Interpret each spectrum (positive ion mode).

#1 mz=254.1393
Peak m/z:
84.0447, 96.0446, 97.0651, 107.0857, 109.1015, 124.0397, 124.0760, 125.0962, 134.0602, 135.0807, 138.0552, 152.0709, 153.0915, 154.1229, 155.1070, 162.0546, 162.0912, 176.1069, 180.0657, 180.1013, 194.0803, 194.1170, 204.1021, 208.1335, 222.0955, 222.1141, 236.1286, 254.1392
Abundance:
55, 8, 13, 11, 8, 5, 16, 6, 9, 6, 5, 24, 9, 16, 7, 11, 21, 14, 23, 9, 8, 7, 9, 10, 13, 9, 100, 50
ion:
C4H6NO+, C5H6NO+, C6H9O+, C8H11+, C8H13+, C6H6NO2+, C7H10NO+, C8H13O+, C8H8NO+, C9H11O+, C7H8NO2+, C8H10NO2+, C9H13O2+, C9H16NO+, C9H15O2+ (loss of C4H5NO2), -, C10H12NO+ (loss of C3H8O3), C11H14NO+ (loss of C2H6O3), C9H10NO3+ (loss of C4H10O), C10H14NO2+ (loss of C3H6O2), -, C11H16NO2+ (loss of C2H4O2), C12H14NO2+ (loss of CH6O2), C12H18NO2+ (loss of CH2O2), -, -, C13H18NO3+ (loss of H2O), precursor
Which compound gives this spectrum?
Composition C13H20NO4+; not identified further. Confidence 1.00. tR 328 s.

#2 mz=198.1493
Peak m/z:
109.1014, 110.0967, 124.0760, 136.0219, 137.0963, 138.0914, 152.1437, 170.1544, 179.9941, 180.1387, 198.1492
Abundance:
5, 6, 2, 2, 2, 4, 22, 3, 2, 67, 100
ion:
C8H13+ (loss of C3H7NO2), C7H12N+ (loss of C4H8O2), -, -, -, C8H12NO+ (loss of C3H8O), C10H18N+ (loss of CH2O2), C10H20NO+ (loss of CO), -, C11H18NO+ (loss of H2O), precursor
Annotation?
Composition C11H20NO2+; not identified further. Confidence 1.00. tR 330 s.

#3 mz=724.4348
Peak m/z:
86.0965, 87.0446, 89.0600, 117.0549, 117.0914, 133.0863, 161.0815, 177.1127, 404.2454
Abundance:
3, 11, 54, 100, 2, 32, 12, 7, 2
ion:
-, C4H7O2+, C4H9O2+, C5H9O3+, -, C6H13O3+, C7H13O4+, C8H17O4+, -
Best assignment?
Ion C31H66NO17+, likely [M+NH4]+ of C31H62O17; structure open. Confidence 0.96. tR 331 s.
Structure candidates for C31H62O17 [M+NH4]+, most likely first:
0.44 COC(=O)COCCOCCOCCOCCOCCOCCOCCOCCOCCOCCOCCOCCOCCOCCO
0.09 O=C(O)CCOCCOCCOCCOCCOCCOCCOCCOCCOCCOCCOCCOCCOCCOCCO
0.47 not listed

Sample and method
Source given for the study: environmental samples
Mass spectrometer: Q Exactive
Material: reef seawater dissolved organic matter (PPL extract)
Setting: coral reef, Moorea
Extract: solid-phase extraction (PPL)
Data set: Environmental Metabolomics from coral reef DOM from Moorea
